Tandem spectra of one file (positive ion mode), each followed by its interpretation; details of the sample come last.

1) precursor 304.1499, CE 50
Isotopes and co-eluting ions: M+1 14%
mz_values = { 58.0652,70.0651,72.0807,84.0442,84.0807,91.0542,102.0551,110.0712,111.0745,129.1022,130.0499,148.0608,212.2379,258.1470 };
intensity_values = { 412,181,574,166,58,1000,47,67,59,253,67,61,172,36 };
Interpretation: Main product ions: 91.0542 C7H7+, 72.0807 C4H10N+, 58.0652 C3H8N+. Ion C12H22N3O6+, likely [M+H]+ of C12H21N3O6; structure open. Observed at 9.8 min.

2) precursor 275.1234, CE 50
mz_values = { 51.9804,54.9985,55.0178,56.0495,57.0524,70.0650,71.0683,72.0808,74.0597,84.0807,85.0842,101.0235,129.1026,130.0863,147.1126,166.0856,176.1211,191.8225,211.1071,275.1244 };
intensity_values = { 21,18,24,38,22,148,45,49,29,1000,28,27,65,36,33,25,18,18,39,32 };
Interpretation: Peaks explained: 129.1026 C6H13N2O+, 84.0807 C5H10N+, 72.0808 C4H10N+, 70.0650 C4H8N+. Ion C11H19N2O6+, likely [M+H]+ of C11H18N2O6; structure open. Class: Carboxylic acids and derivatives. Observed at 9.9 min.
Ranked candidates for C11H18N2O6 [M+H]+: 14% NCCCCC(NC(=O)CCC(=O)C(=O)O)C(=O)O (in silico); 6% NCCCCC(NC(=O)C(=O)CCC(=O)O)C(=O)O (in silico); 80% not listed

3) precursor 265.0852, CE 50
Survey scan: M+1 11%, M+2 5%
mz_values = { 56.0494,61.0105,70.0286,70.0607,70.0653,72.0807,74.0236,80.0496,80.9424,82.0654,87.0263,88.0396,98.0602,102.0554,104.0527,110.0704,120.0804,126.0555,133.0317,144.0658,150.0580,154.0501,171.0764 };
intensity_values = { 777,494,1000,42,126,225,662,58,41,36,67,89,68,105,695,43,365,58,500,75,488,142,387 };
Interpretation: Fragment formulas: 104.0527 C4H10NS+, 74.0236 C2H4NO2+, 70.0286 C3H4NO+, 56.0494 C3H6N+. The ion is C9H17N2O5S+. Class: Peptidomimetics. Observed at 9.8 min.

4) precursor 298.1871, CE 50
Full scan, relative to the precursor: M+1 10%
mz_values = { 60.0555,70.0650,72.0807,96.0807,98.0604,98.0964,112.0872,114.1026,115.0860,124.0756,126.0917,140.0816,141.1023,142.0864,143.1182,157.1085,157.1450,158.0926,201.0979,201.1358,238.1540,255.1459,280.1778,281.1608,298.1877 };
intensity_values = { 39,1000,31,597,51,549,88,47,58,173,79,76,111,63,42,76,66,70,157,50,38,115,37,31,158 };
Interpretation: Fragment formulas: 255.1459 C11H19N4O3+, 201.0979 C7H13N4O3+, 124.0756 C7H10NO+, 98.0964 C6H12N+, 96.0807 C6H10N+, 70.0650 C4H8N+. The ion is C13H24N5O3+. Class: Carboxylic acids and derivatives. Observed at 9.9 min.

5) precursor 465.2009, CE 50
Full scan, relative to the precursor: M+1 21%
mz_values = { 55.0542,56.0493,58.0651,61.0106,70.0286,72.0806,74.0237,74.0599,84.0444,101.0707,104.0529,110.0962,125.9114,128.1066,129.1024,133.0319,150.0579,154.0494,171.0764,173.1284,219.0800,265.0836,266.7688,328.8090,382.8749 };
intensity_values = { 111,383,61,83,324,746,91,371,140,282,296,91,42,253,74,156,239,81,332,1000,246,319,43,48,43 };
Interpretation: Fragment formulas: 173.1284 C8H17N2O2+, 74.0599 C3H8NO+, 72.0806 C4H10N+, 56.0493 C3H6N+. Ion C18H33N4O8S+, likely [M+H]+ of C18H32N4O8S; structure open. Class: Carboxylic acids and derivatives. Observed at 9.9 min.
Ranked candidates for C18H32N4O8S [M+H]+: 6% CSCCC(NC(=O)C(CC(=O)O)NC(=O)C(NC(=O)C(N)C(C)O)C(C)C)C(=O)O (in silico); 5% CSCCC(NC(=O)CC(NC(=O)C(NC(=O)C(N)C(C)O)C(C)C)C(=O)O)C(=O)O (in silico); 89% not listed

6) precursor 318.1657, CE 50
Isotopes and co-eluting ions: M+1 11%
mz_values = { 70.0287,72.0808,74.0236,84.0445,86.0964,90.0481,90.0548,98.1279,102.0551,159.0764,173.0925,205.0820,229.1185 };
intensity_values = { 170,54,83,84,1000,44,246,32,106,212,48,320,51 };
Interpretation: Main product ions: 205.0820 C7H13N2O5+, 159.0764 C6H11N2O3+, 90.0548 C3H8NO2+, 86.0964 C5H12N+. Ion C13H24N3O6+, likely [M+H]+ of C13H23N3O6; structure open. Class: Carboxylic acids and derivatives. Observed at 9.8 min.
Ranked candidates for C13H23N3O6 [M+H]+: 13% Leu-Asp-Ala, CC(C)CC(N)C(=O)NC(CC(=O)O)C(=O)NC(C)C(=O)O; 8% Ile-Asp-Ala, CCC(C)C(N)C(=O)NC(CC(=O)O)C(=O)NC(C)C(=O)O; 79% not listed

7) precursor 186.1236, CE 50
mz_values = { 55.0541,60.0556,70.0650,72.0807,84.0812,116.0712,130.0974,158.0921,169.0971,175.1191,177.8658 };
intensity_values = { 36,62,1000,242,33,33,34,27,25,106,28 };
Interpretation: Fragments: 72.0807 C4H10N+, 70.0650 C4H8N+. Ion C8H16N3O2+, likely [M+H]+ of C8H15N3O2; structure open. Observed at 9.8 min.

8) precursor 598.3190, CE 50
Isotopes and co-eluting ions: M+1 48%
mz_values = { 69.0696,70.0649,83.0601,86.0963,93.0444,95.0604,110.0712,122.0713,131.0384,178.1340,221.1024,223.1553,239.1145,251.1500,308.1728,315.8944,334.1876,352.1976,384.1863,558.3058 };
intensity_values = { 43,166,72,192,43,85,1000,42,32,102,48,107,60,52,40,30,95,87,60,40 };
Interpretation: Fragment formulas: 223.1553 C11H19N4O+, 110.0712 C5H8N3+, 86.0963 C5H12N+, 70.0649 C4H8N+. Ion C26H44N7O9+, likely [M+H]+ of C26H43N7O9; structure open. Class: Polypeptides. Observed at 9.8 min.

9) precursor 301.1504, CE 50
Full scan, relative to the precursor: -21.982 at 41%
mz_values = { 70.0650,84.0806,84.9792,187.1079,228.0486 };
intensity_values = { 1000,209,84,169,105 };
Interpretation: Fragment formulas: 187.1079 C8H15N2O3+, 84.0806 C5H10N+, 70.0650 C4H8N+. Ion C12H21N4O5+, likely [M+H]+ of C12H20N4O5; structure open. Observed at 9.9 min.
Ranked candidates for C12H20N4O5 [M+H]+: 12% CC(NC(=O)C1CCCN1C(=O)CNC(=O)CN)C(=O)O; 88% not listed

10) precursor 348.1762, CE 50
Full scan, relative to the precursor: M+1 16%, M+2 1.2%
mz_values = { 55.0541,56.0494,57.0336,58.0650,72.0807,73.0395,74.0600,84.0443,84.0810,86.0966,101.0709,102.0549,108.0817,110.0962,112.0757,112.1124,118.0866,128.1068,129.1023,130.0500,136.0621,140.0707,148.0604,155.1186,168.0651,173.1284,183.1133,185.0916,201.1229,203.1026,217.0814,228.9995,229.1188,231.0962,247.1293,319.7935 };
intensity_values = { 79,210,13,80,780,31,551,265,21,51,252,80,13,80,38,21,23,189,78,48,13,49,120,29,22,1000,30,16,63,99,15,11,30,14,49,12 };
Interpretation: Assigned ions: 173.1284 C8H17N2O2+, 101.0709 C4H9N2O+, 84.0443 C4H6NO+, 74.0600 C3H8NO+, 72.0807 C4H10N+, 56.0494 C3H6N+. Ion C14H26N3O7+, likely [M+H]+ of C14H25N3O7; structure open. Observed at 9.9 min.
Ranked candidates for C14H25N3O7 [M+H]+: 43% Thr-Val-Glu, CC(C)C(NC(=O)C(N)C(C)O)C(=O)NC(CCC(=O)O)C(=O)O; 57% not listed

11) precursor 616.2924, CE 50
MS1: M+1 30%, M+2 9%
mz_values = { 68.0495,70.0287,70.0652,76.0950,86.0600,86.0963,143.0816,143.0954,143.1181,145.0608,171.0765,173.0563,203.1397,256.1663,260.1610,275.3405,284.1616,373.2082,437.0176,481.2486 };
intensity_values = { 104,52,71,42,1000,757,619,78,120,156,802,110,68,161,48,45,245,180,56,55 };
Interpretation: Ion C25H42N7O11+, likely [M+H]+ of C25H41N7O11; structure open. Class: Carboxylic acids and derivatives. Observed at 9.9 min.

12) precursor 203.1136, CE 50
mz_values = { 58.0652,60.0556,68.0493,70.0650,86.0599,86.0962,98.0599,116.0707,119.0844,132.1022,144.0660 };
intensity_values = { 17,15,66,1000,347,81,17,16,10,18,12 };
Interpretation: Fragments: 86.0962 C5H12N+, 86.0599 C4H8NO+, 70.0650 C4H8N+, 68.0493 C4H6N+. The ion is C7H15N4O3+. Observed at 9.8 min.

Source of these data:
MS platform: Thermo Orbitrap Exploris 240
Run type: pooled QC
Run details: material: Bacterial cells
Dataset: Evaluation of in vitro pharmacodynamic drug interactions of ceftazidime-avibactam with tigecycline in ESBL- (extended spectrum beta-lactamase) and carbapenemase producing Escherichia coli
